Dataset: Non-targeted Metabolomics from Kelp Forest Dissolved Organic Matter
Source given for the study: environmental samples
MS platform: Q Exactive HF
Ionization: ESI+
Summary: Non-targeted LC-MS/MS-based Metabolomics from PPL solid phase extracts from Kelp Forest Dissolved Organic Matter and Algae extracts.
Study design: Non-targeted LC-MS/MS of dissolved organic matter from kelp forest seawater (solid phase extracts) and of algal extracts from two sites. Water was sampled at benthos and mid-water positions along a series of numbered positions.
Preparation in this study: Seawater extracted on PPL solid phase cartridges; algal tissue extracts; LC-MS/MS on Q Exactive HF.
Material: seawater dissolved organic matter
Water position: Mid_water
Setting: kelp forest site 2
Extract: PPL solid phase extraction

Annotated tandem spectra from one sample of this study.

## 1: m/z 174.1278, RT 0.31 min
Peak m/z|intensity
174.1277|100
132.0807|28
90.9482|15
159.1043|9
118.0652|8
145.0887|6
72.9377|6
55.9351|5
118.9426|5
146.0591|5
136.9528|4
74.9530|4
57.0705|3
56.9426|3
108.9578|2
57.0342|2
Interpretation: Ion C12H16N+, likely [M+H]+ of C12H15N; structure open.
Peak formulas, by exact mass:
- 174.1277: C12H16N+ precursor
- 159.1043: C11H13N+•
- 145.0887: C10H11N+•
- 132.0807: C9H10N+ (C3H6 lost)
- 118.0652: C8H8N+ (C4H8 lost)
- 57.0705: C4H9+
Candidates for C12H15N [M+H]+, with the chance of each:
- 2,2,4-Trimethyl-1,2-dihydroquinoline, CC1=CC(C)(C)Nc2ccccc21: 0.34
- other: 0.66

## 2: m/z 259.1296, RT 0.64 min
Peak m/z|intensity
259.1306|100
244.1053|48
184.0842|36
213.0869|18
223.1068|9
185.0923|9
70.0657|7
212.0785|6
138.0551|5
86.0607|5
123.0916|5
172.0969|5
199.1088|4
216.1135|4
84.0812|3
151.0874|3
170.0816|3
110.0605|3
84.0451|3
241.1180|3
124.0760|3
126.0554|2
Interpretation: Ion C11H19N2O5+, likely [M+H]+ of C11H18N2O5; structure open.
Peak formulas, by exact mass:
- 259.1306: C11H19N2O5+ precursor
- 244.1053: C10H16N2O5+•
- 213.0869: C9H13N2O4+ (C2H6O lost)
- 199.1088: C9H15N2O3+ (C2H4O2 lost)
- 185.0923: C8H13N2O3+ (C3H6O2 lost)
- 184.0842: C8H12N2O3+•
- 172.0969: C8H14NO3+ (C3H5NO2 lost)
- 170.0816: C8H12NO3+ (C3H7NO2 lost)
- 151.0874: C8H11N2O+
- 138.0551: C7H8NO2+
- 126.0554: C6H8NO2+
- 124.0760: C7H10NO+
- 123.0916: C7H11N2+
- 110.0605: C6H8NO+
- 86.0607: C4H8NO+
- 84.0812: C5H10N+
- 84.0451: C4H6NO+
- 70.0657: C4H8N+

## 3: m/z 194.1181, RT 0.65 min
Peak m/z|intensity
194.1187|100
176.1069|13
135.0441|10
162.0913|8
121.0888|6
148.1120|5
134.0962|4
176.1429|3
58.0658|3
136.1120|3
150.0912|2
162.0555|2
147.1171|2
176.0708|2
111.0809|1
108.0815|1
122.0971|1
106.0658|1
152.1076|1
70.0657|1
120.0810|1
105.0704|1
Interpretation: Ion formula C11H16NO2+; adduct and structure open.
Peak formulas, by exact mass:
- 194.1187: C11H16NO2+ precursor
- 176.1069: C11H14NO+ (H2O lost)
- 162.0913: C10H12NO+ (CH4O lost)
- 152.1076: C9H14NO+ (C2H2O lost)
- 150.0912: C9H12NO+ (C2H4O lost)
- 148.1120: C10H14N+ (CH2O2 lost)
- 136.1120: C9H14N+ (C2H2O2 lost)
- 135.0441: C8H7O2+ (C3H9N lost)
- 134.0962: C9H12N+ (C2H4O2 lost)
- 122.0971: C8H12N+ (C3H4O2 lost)
- 121.0888: C8H11N+•
- 120.0810: C8H10N+ (C3H6O2 lost)
- 111.0809: C7H11O+ (C4H5NO lost)
- 108.0815: C7H10N+ (C4H6O2 lost)
- 106.0658: C7H8N+ (C4H8O2 lost)
- 105.0704: C8H9+ (C3H7NO2 lost)
- 70.0657: C4H8N+
- 58.0658: C3H8N+

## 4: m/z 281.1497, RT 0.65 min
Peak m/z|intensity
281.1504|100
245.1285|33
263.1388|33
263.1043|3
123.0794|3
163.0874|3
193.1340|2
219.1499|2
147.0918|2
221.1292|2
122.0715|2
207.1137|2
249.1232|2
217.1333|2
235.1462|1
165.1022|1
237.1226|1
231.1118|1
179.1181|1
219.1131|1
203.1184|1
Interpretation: Ion formula C14H21N2O4+; adduct and structure open.
Peak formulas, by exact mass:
- 281.1504: C14H21N2O4+ precursor
- 249.1232: C13H17N2O3+ (CH4O lost)
- 245.1285: C14H17N2O2+ (2 H2O lost)
- 221.1292: C12H17N2O2+ (C2H4O2 lost)
- 219.1499: C13H19N2O+ (CH2O3 lost)
- 217.1333: C13H17N2O+ (CH2O2 + H2O lost)
- 207.1137: C11H15N2O2+ (C3H6O2 lost)
- 193.1340: C11H17N2O+ (C3H4O3 lost)
- 165.1022: C9H13N2O+
- 163.0874: C9H11N2O+
- 147.0918: C9H11N2+

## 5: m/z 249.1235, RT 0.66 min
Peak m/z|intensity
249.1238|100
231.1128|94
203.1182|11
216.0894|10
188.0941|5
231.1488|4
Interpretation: Ion C13H17N2O3+, likely [M+H]+ of C13H16N2O3; structure open.
Peak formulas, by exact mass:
- 249.1238: C13H17N2O3+ precursor
- 231.1128: C13H15N2O2+ (H2O lost)
- 216.0894: C12H12N2O2+•
- 203.1182: C12H15N2O+ (CH2O2 lost)
Candidates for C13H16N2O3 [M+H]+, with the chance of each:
- Cc1c(N)c(O)c2c(C)c3n(c2c1O)CCC3O: 0.05
- Cc1c(CO)c2c(n1C)C(=O)C=C(N(C)C)C2=O: 0.05
- CC1=C(N2CC2)C(=O)C(CCO)=C(N2CC2)C1=O: 0.03
- other: 0.87

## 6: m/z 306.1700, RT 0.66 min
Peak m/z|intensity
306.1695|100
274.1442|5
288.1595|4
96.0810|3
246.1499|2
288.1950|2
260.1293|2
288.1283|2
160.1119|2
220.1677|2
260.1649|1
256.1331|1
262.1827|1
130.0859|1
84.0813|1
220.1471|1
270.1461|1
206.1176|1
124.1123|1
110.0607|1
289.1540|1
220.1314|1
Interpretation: Ion formula C17H24NO4+; adduct and structure open.
Peak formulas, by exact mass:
- 306.1695: C17H24NO4+ precursor
- 288.1595: C17H22NO3+ (H2O lost)
- 274.1442: C16H20NO3+ (CH4O lost)
- 260.1649: C16H22NO2+ (CH2O2 lost)
- 260.1293: C15H18NO3+ (C2H6O lost)
- 256.1331: C16H18NO2+ (CH6O2 lost)
- 246.1499: C15H20NO2+ (C2H4O2 lost)
- 220.1471: C14H20O2+•
- 206.1176: C12H16NO2+
- 160.1119: C11H14N+
- 130.0859: C6H12NO2+
- 124.1123: C8H14N+
- 110.0607: C6H8NO+
- 96.0810: C6H10N+
- 84.0813: C5H10N+

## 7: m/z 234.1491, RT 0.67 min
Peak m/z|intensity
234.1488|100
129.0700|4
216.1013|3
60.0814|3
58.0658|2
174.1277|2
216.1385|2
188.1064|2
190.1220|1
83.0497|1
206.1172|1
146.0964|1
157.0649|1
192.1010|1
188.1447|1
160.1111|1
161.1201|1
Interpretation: Ion formula C14H20NO2+; adduct and structure open.
Peak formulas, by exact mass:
- 234.1488: C14H20NO2+ precursor
- 216.1385: C14H18NO+ (H2O lost)
- 206.1172: C12H16NO2+ (C2H4 lost)
- 188.1447: C13H18N+ (CH2O2 lost)
- 174.1277: C12H16N+ (C2H4O2 lost)
- 161.1201: C11H15N+•
- 157.0649: C11H9O+ (C3H11NO lost)
- 146.0964: C10H12N+ (C4H8O2 lost)
- 129.0700: C10H9+
- 83.0497: C5H7O+
- 60.0814: C3H10N+
- 58.0658: C3H8N+

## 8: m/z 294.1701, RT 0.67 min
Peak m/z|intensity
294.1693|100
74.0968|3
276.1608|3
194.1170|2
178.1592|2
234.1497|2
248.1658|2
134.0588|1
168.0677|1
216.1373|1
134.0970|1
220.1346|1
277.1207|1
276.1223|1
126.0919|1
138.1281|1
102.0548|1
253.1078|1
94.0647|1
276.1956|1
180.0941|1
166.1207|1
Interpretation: Ion formula C16H24NO4+; adduct and structure open.
Peak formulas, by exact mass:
- 294.1693: C16H24NO4+ precursor
- 276.1608: C16H22NO3+ (H2O lost)
- 248.1658: C15H22NO2+ (CH2O2 lost)
- 234.1497: C14H20NO2+ (C2H4O2 lost)
- 220.1346: C13H18NO2+ (C3H6O2 lost)
- 180.0941: C14H12+•
- 178.1592: C12H20N+
- 138.1281: C9H16N+
- 134.0970: C9H12N+
- 126.0919: C7H12NO+
- 102.0548: C4H8NO2+
- 94.0647: C6H8N+
- 74.0968: C4H12N+

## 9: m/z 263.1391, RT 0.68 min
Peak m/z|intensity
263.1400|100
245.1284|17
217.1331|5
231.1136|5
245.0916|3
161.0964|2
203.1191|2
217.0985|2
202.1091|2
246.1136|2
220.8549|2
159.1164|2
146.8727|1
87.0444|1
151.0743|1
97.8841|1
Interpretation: Ion formula C14H19N2O3+; adduct and structure open.
Peak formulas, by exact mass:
- 263.1400: C14H19N2O3+ precursor
- 246.1136: C14H16NO3+ (NH3 lost)
- 245.1284: C14H17N2O2+ (H2O lost)
- 231.1136: C13H15N2O2+ (CH4O lost)
- 217.0985: C12H13N2O2+ (C2H6O lost)
- 203.1191: C12H15N2O+ (C2H4O2 lost)
- 161.0964: C11H13O+
- 159.1164: C12H15+
- 87.0444: C4H7O2+

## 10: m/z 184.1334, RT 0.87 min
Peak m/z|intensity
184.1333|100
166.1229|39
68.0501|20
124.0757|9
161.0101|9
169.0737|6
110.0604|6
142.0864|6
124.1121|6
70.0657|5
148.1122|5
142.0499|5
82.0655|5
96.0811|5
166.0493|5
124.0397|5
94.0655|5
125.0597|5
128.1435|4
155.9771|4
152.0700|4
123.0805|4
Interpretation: Ion formula C10H18NO2+; adduct and structure open.
Peak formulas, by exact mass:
- 184.1333: C10H18NO2+ precursor
- 166.1229: C10H16NO+ (H2O lost)
- 148.1122: C10H14N+ (2 H2O lost)
- 142.0864: C7H12NO2+ (C3H6 lost)
- 128.1435: C8H18N+ (C2O2 lost)
- 125.0597: C7H9O2+ (C3H9N lost)
- 124.1121: C8H14N+ (C2H4O2 lost)
- 124.0757: C7H10NO+ (C3H8O lost)
- 123.0805: C8H11O+ (C2H7NO lost)
- 110.0604: C6H8NO+ (C4H10O lost)
- 96.0811: C6H10N+ (C4H8O2 lost)
- 94.0655: C6H8N+ (C4H10O2 lost)
- 82.0655: C5H8N+
- 70.0657: C4H8N+
- 68.0501: C4H6N+

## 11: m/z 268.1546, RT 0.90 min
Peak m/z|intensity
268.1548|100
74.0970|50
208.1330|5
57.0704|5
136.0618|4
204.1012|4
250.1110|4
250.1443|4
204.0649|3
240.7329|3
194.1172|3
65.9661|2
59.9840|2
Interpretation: Ion formula C14H22NO4+; adduct and structure open.
Peak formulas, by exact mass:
- 268.1548: C14H22NO4+ precursor
- 250.1443: C14H20NO3+ (H2O lost)
- 208.1330: C12H18NO2+ (C2H4O2 lost)
- 194.1172: C11H16NO2+ (C3H6O2 lost)
- 136.0618: C4H10NO4+
- 74.0970: C4H12N+
- 57.0704: C4H9+

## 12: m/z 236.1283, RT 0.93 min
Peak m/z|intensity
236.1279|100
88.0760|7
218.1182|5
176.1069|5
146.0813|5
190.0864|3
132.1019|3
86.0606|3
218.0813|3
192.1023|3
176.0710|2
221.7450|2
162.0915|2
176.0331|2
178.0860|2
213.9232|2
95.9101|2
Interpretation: Ion formula C13H18NO3+; adduct and structure open.
Peak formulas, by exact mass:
- 236.1279: C13H18NO3+ precursor
- 218.1182: C13H16NO2+ (H2O lost)
- 192.1023: C11H14NO2+ (C2H4O lost)
- 190.0864: C11H12NO2+ (C2H6O lost)
- 178.0860: C10H12NO2+ (C3H6O lost)
- 176.1069: C11H14NO+ (C2H4O2 lost)
- 176.0710: C10H10NO2+ (C3H8O lost)
- 162.0915: C10H12NO+ (C3H6O2 lost)
- 146.0813: C6H12NO3+ (C7H6 lost)
- 132.1019: C6H14NO2+
- 88.0760: C4H10NO+
- 86.0606: C4H8NO+

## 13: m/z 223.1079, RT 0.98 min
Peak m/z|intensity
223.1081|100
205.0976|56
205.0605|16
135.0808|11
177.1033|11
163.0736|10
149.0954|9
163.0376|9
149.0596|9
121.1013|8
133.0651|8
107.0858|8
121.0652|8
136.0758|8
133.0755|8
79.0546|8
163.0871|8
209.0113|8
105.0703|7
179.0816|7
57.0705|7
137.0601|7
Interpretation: Ion C11H15N2O3+, likely [M+H]+ of C11H14N2O3; structure open.
Peak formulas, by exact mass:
- 223.1081: C11H15N2O3+ precursor
- 205.0976: C11H13N2O2+ (H2O lost)
- 179.0816: C9H11N2O2+ (C2H4O lost)
- 177.1033: C10H13N2O+ (CH2O2 lost)
- 163.0871: C9H11N2O+ (C2H4O2 lost)
- 149.0596: C9H9O2+ (C2H6N2O lost)
- 137.0601: C8H9O2+ (C3H6N2O lost)
- 136.0758: C8H10NO+ (C3H5NO2 lost)
- 135.0808: C9H11O+ (C2H4N2O2 lost)
- 133.0755: C8H9N2+ (C3H6O3 lost)
- 133.0651: C9H9O+ (C2H6N2O2 lost)
- 121.1013: C9H13+
- 121.0652: C8H9O+
- 107.0858: C8H11+
- 105.0703: C8H9+
- 79.0546: C6H7+
- 57.0705: C4H9+

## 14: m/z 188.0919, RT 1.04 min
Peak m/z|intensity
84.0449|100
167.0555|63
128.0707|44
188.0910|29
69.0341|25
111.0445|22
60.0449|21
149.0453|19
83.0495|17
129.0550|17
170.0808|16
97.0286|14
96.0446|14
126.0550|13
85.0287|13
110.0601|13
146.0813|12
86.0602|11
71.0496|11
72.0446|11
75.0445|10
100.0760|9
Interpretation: Ion formula C8H14NO4+; adduct and structure open. Likely class: Organooxygen compounds.
Peak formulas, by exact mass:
- 188.0910: C8H14NO4+ precursor
- 170.0808: C8H12NO3+ (H2O lost)
- 146.0813: C6H12NO3+ (C2H2O lost)
- 129.0550: C6H9O3+ (C2H5NO lost)
- 128.0707: C6H10NO2+ (C2H4O2 lost)
- 126.0550: C6H8NO2+ (C2H6O2 lost)
- 111.0445: C6H7O2+ (C2H7NO2 lost)
- 110.0601: C6H8NO+ (C2H6O3 lost)
- 100.0760: C5H10NO+ (C3H4O3 lost)
- 97.0286: C5H5O2+ (C3H9NO2 lost)
- 96.0446: C5H6NO+ (C3H8O3 lost)
- 86.0602: C4H8NO+
- 85.0287: C4H5O2+
- 84.0449: C4H6NO+
- 83.0495: C5H7O+
- 75.0445: C3H7O2+
- 72.0446: C3H6NO+
- 71.0496: C4H7O+
- 69.0341: C4H5O+
- 60.0449: C2H6NO+
Candidates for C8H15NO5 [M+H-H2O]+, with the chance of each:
- 2-(Acetylamino)-2,6-Dideoxy-Alpha-Galactopyranose, CC(=O)NC1C(O)OC(C)C(O)C1O: 0.30
- 3-acetamido-3,6-dideoxy-glucose, CC(=O)NC1C(O)C(C)OC(O)C1O: 0.17
- other: 0.53

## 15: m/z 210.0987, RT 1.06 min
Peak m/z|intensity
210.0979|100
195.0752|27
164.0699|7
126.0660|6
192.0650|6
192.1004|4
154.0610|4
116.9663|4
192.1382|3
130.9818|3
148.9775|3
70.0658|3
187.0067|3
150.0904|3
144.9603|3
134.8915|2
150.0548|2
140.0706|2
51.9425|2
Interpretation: Ion C8H12N5O2+, likely [M+H]+ of C8H11N5O2; structure open.
Peak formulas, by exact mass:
- 210.0979: C8H12N5O2+ precursor
- 195.0752: C7H9N5O2+•
- 192.0650: C8H8N4O2+•
- 164.0699: C7H8N4O+•
- 154.0610: C6H8N3O2+ (C2H4N2 lost)
- 126.0660: C5H8N3O+ (C3H4N2O lost)
- 70.0658: C4H8N+
Candidates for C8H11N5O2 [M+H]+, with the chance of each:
- 8-hydroxy-6-imino-1,3,9-trimethylpurin-2-one, Cn1c(=N)c2nc(O)n(C)c2n(C)c1=O: 0.08
- 2-amino-6-methoxy-7,9-dimethylpurin-8-one, COc1nc(N)nc2c1n(C)c(=O)n2C: 0.06
- 8-Aminocaffeine, Cn1c(=O)c2c(nc(N)n2C)n(C)c1=O: 0.04
- Cn1c(=O)c2c(nc(O)n2C)n(C)c1=N (in silico): 0.03
- other: 0.79

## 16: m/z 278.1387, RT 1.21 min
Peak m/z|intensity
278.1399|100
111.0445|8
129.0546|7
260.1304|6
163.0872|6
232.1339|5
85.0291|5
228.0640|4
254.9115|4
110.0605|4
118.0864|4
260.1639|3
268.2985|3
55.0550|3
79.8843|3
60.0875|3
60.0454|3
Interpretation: Ion formula C15H20NO4+; adduct and structure open.
Peak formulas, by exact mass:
- 278.1399: C15H20NO4+ precursor
- 232.1339: C14H18NO2+ (CH2O2 lost)
- 129.0546: C6H9O3+
- 118.0864: C5H12NO2+
- 111.0445: C6H7O2+
- 110.0605: C6H8NO+
- 85.0291: C4H5O2+
- 60.0454: C2H6NO+
- 55.0550: C4H7+

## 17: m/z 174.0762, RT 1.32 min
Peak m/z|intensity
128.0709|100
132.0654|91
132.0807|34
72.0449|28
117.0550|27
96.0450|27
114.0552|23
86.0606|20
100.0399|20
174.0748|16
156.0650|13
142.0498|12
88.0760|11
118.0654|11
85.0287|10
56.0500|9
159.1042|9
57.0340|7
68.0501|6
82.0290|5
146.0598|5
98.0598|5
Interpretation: Ion formula C7H12NO4+; adduct and structure open.
Peak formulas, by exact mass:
- 174.0748: C7H12NO4+ precursor
- 156.0650: C7H10NO3+ (H2O lost)
- 142.0498: C6H8NO3+ (CH4O lost)
- 132.0654: C5H10NO3+ (C2H2O lost)
- 128.0709: C6H10NO2+ (CH2O2 lost)
- 117.0550: C5H9O3+ (C2H3NO lost)
- 114.0552: C5H8NO2+ (C2H4O2 lost)
- 100.0399: C4H6NO2+ (C3H6O2 lost)
- 98.0598: C5H8NO+ (C2H4O3 lost)
- 96.0450: C5H6NO+ (C2H6O3 lost)
- 88.0760: C4H10NO+ (C3H2O3 lost)
- 86.0606: C4H8NO+ (C3H4O3 lost)
- 85.0287: C4H5O2+ (C3H7NO2 lost)
- 82.0290: C4H4NO+ (C3H8O3 lost)
- 72.0449: C3H6NO+
- 68.0501: C4H6N+
- 57.0340: C3H5O+
- 56.0500: C3H6N+

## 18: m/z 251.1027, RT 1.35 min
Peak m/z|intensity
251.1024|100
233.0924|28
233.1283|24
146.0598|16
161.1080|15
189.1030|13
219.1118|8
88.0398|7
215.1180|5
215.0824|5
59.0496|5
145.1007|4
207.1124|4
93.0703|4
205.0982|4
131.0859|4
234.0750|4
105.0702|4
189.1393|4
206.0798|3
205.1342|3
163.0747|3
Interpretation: Ion formula C12H15N2O4+; adduct and structure open.
Peak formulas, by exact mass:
- 251.1024: C12H15N2O4+ precursor
- 233.0924: C12H13N2O3+ (H2O lost)
- 215.0824: C12H11N2O2+ (2 H2O lost)
- 207.1124: C11H15N2O2+ (CO2 lost)
- 205.0982: C11H13N2O2+ (CH2O2 lost)
- 189.1030: C11H13N2O+ (CH2O3 lost)
- 161.1080: C10H13N2+ (C2H2O4 lost)
- 146.0598: C9H8NO+
- 145.1007: C11H13+
- 131.0859: C10H11+
- 105.0702: C8H9+
- 93.0703: C7H9+
- 88.0398: C3H6NO2+
- 59.0496: C3H7O+

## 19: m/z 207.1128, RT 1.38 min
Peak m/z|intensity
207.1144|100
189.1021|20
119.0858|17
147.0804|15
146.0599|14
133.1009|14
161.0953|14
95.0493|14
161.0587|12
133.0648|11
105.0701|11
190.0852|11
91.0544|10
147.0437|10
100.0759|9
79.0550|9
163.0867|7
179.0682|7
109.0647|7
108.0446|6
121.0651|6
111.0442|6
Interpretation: Ion formula C11H15N2O2+; adduct and structure open.
Peak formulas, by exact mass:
- 207.1144: C11H15N2O2+ precursor
- 189.1021: C11H13N2O+ (H2O lost)
- 163.0867: C9H11N2O+ (C2H4O lost)
- 147.0804: C10H11O+ (CH4N2O lost)
- 147.0437: C9H7O2+ (C2H8N2 lost)
- 146.0599: C9H8NO+ (C2H7NO lost)
- 133.1009: C10H13+ (CH2N2O2 lost)
- 133.0648: C9H9O+ (C2H6N2O lost)
- 121.0651: C8H9O+ (C3H6N2O lost)
- 119.0858: C9H11+ (C2H4N2O2 lost)
- 111.0442: C6H7O2+ (C5H8N2 lost)
- 109.0647: C7H9O+ (C4H6N2O lost)
- 108.0446: C6H6NO+ (C5H9NO lost)
- 105.0701: C8H9+
- 100.0759: C5H10NO+
- 95.0493: C6H7O+
- 91.0544: C7H7+
- 79.0550: C6H7+

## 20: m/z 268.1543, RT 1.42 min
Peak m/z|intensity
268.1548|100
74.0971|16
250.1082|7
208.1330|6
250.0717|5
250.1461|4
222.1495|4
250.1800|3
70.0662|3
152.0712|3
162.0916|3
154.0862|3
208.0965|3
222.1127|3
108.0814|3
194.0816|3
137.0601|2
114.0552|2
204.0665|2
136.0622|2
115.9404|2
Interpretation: Ion formula C14H22NO4+; adduct and structure open.
Peak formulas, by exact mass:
- 268.1548: C14H22NO4+ precursor
- 222.1495: C13H20NO2+ (CH2O2 lost)
- 222.1127: C12H16NO3+ (C2H6O lost)
- 208.1330: C12H18NO2+ (C2H4O2 lost)
- 208.0965: C11H14NO3+ (C3H8O lost)
- 194.0816: C10H12NO3+ (C4H10O lost)
- 162.0916: C10H12NO+
- 154.0862: C8H12NO2+
- 152.0712: C8H10NO2+
- 137.0601: C8H9O2+
- 114.0552: C5H8NO2+
- 108.0814: C7H10N+
- 74.0971: C4H12N+
- 70.0662: C4H8N+
Candidates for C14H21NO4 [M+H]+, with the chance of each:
- Aspersitin, CCC(C)C(=O)C1=C(N)C(C)(O)C(=O)C(C)=C1OC: 0.12
- other: 0.88

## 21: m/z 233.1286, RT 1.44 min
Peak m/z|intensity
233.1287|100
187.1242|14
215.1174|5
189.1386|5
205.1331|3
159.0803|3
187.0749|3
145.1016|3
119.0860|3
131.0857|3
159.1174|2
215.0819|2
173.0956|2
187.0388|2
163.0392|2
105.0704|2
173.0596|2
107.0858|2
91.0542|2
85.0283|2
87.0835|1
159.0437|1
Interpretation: Ion formula C13H17N2O2+; adduct and structure open.
Peak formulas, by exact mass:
- 233.1287: C13H17N2O2+ precursor
- 189.1386: C12H17N2+ (CO2 lost)
- 187.1242: C12H15N2+ (CH2O2 lost)
- 173.0956: C12H13O+ (CH4N2O lost)
- 173.0596: C11H9O2+ (C2H8N2 lost)
- 159.1174: C12H15+ (CH2N2O2 lost)
- 159.0803: C11H11O+ (C2H6N2O lost)
- 159.0437: C10H7O2+ (C3H10N2 lost)
- 145.1016: C11H13+ (C2H4N2O2 lost)
- 131.0857: C10H11+
- 119.0860: C9H11+
- 107.0858: C8H11+
- 105.0704: C8H9+
- 91.0542: C7H7+
- 85.0283: C4H5O2+
Candidates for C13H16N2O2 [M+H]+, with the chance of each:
- Pirmagrel, O=C(O)CCCCCc1cccc2cncn12: 0.16
- other: 0.84

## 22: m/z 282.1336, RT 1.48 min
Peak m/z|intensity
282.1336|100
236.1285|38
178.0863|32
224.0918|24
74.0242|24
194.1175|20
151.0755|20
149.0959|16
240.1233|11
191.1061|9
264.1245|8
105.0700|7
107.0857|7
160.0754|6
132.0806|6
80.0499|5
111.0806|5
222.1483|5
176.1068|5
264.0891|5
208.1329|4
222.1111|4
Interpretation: Ion C14H20NO5+, likely [M+H]+ of C14H19NO5; structure open.
Peak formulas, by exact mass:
- 282.1336: C14H20NO5+ precursor
- 264.1245: C14H18NO4+ (H2O lost)
- 240.1233: C12H18NO4+ (C2H2O lost)
- 236.1285: C13H18NO3+ (CH2O2 lost)
- 224.0918: C11H14NO4+ (C3H6O lost)
- 208.1329: C12H18NO2+ (C2H2O3 lost)
- 194.1175: C11H16NO2+ (C3H4O3 lost)
- 178.0863: C10H12NO2+
- 176.1068: C11H14NO+
- 160.0754: C10H10NO+
- 151.0755: C9H11O2+
- 149.0959: C10H13O+
- 132.0806: C9H10N+
- 111.0806: C7H11O+
- 107.0857: C8H11+
- 105.0700: C8H9+
- 80.0499: C5H6N+
- 74.0242: C2H4NO2+
Candidates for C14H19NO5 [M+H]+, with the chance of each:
- CC(=O)C=CC=C(C)C1CNC(C(=O)O)C1CC(=O)O (in silico): 0.22
- other: 0.78

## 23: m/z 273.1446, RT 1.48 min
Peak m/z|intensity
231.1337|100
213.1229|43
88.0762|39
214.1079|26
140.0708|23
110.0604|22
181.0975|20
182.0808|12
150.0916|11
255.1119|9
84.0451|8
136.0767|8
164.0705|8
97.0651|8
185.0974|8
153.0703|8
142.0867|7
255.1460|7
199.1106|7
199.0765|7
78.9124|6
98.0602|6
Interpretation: Ion formula C12H21N2O5+; adduct and structure open.
Peak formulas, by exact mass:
- 231.1337: C10H19N2O4+ (C2H2O lost)
- 214.1079: C10H16NO4+ (C2H5NO lost)
- 182.0808: C9H12NO3+ (C3H9NO2 lost)
- 181.0975: C9H13N2O2+ (C3H8O3 lost)
- 164.0705: C9H10NO2+
- 150.0916: C9H12NO+
- 142.0867: C7H12NO2+
- 140.0708: C7H10NO2+
- 136.0767: C8H10NO+
- 110.0604: C6H8NO+
- 98.0602: C5H8NO+
- 97.0651: C6H9O+
- 88.0762: C4H10NO+
- 84.0451: C4H6NO+

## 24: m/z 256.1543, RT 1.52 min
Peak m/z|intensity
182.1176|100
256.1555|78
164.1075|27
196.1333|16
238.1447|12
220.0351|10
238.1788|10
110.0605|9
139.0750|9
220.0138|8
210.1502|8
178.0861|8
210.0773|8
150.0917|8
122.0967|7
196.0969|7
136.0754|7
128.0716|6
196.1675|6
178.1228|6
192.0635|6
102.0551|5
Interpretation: Ion formula C13H22NO4+; adduct and structure open.
Peak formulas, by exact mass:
- 256.1555: C13H22NO4+ precursor
- 238.1447: C13H20NO3+ (H2O lost)
- 210.1502: C12H20NO2+ (CH2O2 lost)
- 196.1333: C11H18NO2+ (C2H4O2 lost)
- 196.0969: C10H14NO3+ (C3H8O lost)
- 182.1176: C10H16NO2+ (C3H6O2 lost)
- 178.1228: C11H16NO+ (C2H6O3 lost)
- 178.0861: C10H12NO2+ (C3H10O2 lost)
- 164.1075: C10H14NO+ (C3H8O3 lost)
- 150.0917: C9H12NO+
- 139.0750: C8H11O2+
- 136.0754: C8H10NO+
- 128.0716: C6H10NO2+
- 122.0967: C8H12N+
- 110.0605: C6H8NO+
- 102.0551: C4H8NO2+

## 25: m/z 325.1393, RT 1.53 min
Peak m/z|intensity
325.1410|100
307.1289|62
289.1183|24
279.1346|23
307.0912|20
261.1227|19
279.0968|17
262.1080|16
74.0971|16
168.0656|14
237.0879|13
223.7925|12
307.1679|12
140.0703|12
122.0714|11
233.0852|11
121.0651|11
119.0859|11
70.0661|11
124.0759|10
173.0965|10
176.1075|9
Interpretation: Ion formula C15H21N2O6+; adduct and structure open.
Peak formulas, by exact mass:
- 325.1410: C15H21N2O6+ precursor
- 307.1289: C15H19N2O5+ (H2O lost)
- 289.1183: C15H17N2O4+ (2 H2O lost)
- 279.1346: C14H19N2O4+ (CH2O2 lost)
- 262.1080: C14H16NO4+ (CH5NO2 lost)
- 237.0879: C11H13N2O4+ (C4H8O2 lost)
- 176.1075: C11H14NO+
- 173.0965: C12H13O+
- 168.0656: C8H10NO3+
- 140.0703: C7H10NO2+
- 124.0759: C7H10NO+
- 121.0651: C8H9O+
- 119.0859: C9H11+
- 74.0971: C4H12N+
- 70.0661: C4H8N+
